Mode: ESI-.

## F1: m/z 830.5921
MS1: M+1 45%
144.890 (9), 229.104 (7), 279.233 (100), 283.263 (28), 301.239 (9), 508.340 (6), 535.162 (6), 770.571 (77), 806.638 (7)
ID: Level 3: PC 18:0_18:2 | C44H84NO8P | [M+HCOO]-. Chain lengths come from the fragments; sn-positions and double-bond positions are open. Retention time: 17.0 min. CE 25.

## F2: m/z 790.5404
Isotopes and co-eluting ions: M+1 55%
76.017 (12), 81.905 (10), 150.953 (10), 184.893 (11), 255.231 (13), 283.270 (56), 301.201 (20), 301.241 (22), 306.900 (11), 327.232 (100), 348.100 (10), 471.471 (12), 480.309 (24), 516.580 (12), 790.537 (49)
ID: Ion C45H77NO8P-, likely [M-H]- of C45H78NO8P; structure open. Likely class: Glycerophospholipids. Confidence 0.96. Retention time: 17.1 min. CE 25.

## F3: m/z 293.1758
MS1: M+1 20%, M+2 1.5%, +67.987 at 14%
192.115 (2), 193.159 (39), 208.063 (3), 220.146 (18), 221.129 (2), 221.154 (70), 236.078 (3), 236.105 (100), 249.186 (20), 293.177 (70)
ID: Level 4: C17H25O4-. Retention time: 17.0 min. CE 25.

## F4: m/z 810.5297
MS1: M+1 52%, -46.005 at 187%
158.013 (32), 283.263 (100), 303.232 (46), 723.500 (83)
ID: Ion formula C44H77NO10P-; adduct and structure open. Likely class: Glycerophospholipids. Confidence 0.99. Retention time: 17.0 min. CE 25.

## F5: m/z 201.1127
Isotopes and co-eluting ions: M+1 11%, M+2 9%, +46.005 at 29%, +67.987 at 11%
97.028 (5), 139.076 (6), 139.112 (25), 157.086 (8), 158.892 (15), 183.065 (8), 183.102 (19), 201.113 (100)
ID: Ion formula C10H17O4-; adduct and structure open. Likely class: Fatty Acyls. Confidence 0.92. Retention time: 17.2 min. CE 25.

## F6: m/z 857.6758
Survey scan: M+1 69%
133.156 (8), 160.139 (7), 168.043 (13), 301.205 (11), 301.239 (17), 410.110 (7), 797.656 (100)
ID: Lipid: SM 42:2;O2 (C47H93N2O6P, [M+HCOO]-). Retention time: 17.2 min. CE 25.

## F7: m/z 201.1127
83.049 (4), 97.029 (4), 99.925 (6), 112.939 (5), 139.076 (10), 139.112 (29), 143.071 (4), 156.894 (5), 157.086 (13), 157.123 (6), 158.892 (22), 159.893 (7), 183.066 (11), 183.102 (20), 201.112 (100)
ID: Ion formula C10H17O4-; adduct and structure open. Likely class: Fatty Acyls. Confidence 0.92. Retention time: 17.0 min. CE 25.

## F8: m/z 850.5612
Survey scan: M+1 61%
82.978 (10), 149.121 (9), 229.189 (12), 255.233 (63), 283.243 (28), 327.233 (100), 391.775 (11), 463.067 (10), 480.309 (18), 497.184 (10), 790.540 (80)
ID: [M+HCOO]- of PC 16:0_22:6, C46H80NO8P (rule-based lipid annotation). Retention time: 17.1 min. CE 25.

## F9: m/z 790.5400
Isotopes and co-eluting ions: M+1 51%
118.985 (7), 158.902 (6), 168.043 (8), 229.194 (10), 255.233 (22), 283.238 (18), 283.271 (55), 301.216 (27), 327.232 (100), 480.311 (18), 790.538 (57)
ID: Ion C45H77NO8P-, likely [M-H]- of C45H78NO8P; structure open. Likely class: Glycerophospholipids. Confidence 0.96. Retention time: 17.0 min. CE 25.

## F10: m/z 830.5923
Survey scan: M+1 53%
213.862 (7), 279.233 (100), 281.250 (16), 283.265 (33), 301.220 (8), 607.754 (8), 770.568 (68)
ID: Fragments are those of a phosphatidylcholine. Mass fits PC 36:2, C44H84NO8P, as [M+HCOO]-. Retention time: 17.2 min. CE 25.

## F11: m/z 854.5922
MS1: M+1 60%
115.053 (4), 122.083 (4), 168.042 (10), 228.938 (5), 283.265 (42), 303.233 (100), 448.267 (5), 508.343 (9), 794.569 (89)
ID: Lipid: PC 18:0_20:4 (C46H84NO8P, [M+HCOO]-). Retention time: 17.2 min. CE 25.

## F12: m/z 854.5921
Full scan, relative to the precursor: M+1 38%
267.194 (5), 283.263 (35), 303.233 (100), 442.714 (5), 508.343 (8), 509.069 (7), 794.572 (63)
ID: PC 18:0_20:4, C46H84NO8P, [M+HCOO]-; phosphatidylcholine by its class-specific fragments. Retention time: 17.1 min. CE 25.

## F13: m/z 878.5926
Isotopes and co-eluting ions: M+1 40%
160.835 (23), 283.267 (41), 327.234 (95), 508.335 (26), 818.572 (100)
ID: Ion C49H85NO10P-, likely [M+HCOO]- of C48H84NO8P; structure open. Likely class: Glycerophospholipids. Confidence 0.96. Retention time: 17.3 min. CE 25.

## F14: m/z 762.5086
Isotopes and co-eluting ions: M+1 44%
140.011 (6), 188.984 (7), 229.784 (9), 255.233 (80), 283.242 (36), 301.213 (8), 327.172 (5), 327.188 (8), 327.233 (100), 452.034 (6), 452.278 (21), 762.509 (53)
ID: [M-H]- of PE 16:0_22:6, C43H74NO8P (rule-based lipid annotation). Double-bond positions are not determined. Retention time: 16.9 min. CE 25.

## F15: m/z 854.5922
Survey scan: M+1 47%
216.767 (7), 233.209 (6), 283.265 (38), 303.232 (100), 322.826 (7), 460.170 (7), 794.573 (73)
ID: Head-group and chain ions give phosphatidylcholine: PC 18:0_20:4, C46H84NO8P, [M+HCOO]-. Double-bond positions are not determined. Retention time: 16.9 min. CE 25.

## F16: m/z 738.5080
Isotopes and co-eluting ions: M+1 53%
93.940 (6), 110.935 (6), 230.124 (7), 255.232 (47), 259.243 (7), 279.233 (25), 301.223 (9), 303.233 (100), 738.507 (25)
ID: Ion C41H73NO8P-, likely [M-H]- of C41H74NO8P; structure open. Likely class: Glycerophospholipids. Confidence 0.96. Retention time: 17.0 min. CE 25.

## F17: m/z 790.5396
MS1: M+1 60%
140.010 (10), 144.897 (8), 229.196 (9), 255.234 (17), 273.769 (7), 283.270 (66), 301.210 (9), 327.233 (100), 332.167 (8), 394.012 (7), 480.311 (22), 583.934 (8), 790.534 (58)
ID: Ion C45H77NO8P-, likely [M-H]- of C45H78NO8P; structure open. Likely class: Glycerophospholipids. Confidence 0.96. Retention time: 17.2 min. CE 25.

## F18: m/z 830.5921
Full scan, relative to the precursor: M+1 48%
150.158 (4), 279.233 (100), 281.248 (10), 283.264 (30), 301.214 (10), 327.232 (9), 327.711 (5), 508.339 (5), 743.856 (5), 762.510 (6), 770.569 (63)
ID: Lipid: PC 36:2 (C44H84NO8P, [M+HCOO]-). Sum composition; the individual chains are not resolved. Retention time: 17.3 min. CE 25.

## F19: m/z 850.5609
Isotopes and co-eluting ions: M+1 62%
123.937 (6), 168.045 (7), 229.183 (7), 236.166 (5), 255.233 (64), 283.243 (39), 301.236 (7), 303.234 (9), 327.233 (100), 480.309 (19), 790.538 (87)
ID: [M+HCOO]- of PC 16:0_22:6, C46H80NO8P (rule-based lipid annotation). Double-bond positions are not determined. Retention time: 17.2 min. CE 25.

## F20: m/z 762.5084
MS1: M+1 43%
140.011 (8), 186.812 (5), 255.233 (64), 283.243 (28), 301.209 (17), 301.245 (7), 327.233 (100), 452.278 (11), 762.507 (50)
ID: [M-H]- of PE 16:0_22:6, C43H74NO8P (rule-based lipid annotation). Retention time: 17.2 min. CE 25.

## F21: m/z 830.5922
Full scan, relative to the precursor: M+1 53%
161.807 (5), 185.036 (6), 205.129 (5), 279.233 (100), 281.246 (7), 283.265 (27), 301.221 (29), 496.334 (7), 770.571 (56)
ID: phosphatidylcholine; PC 18:0_18:2; C44H84NO8P; [M+HCOO]-. Retention time: 16.9 min. CE 25.

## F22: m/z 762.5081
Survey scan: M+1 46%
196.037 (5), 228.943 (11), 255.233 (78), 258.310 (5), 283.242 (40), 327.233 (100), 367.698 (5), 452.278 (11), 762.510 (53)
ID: Head-group and chain ions give phosphatidylethanolamine: PE 16:0_22:6, C43H74NO8P, [M-H]-. Retention time: 17.1 min. CE 25.

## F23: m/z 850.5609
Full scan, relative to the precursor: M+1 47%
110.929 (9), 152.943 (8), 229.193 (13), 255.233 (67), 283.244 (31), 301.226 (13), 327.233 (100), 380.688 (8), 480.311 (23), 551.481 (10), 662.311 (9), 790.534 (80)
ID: Level 3: PC 16:0_22:6 | C46H80NO8P | [M+HCOO]-. Retention time: 17.0 min. CE 25.

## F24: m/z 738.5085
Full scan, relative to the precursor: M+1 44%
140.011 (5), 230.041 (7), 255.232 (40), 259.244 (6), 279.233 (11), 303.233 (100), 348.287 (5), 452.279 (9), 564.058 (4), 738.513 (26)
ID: Head-group and chain ions give phosphatidylethanolamine: PE 16:0_20:4, C41H74NO8P, [M-H]-. Double-bond positions are not determined. Retention time: 17.2 min. CE 25.

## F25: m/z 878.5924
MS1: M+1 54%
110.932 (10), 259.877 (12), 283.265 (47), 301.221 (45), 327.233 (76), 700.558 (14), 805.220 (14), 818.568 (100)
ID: Head-group and chain ions give phosphatidylcholine: PC 18:0_22:6, C48H84NO8P, [M+HCOO]-. Double-bond positions are not determined. Retention time: 16.9 min. CE 25.

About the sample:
Acquired on: Thermo Q Exactive Plus Orbitrap
Method: negative mode, reversed phase C18
Run type: pooled QC
Sample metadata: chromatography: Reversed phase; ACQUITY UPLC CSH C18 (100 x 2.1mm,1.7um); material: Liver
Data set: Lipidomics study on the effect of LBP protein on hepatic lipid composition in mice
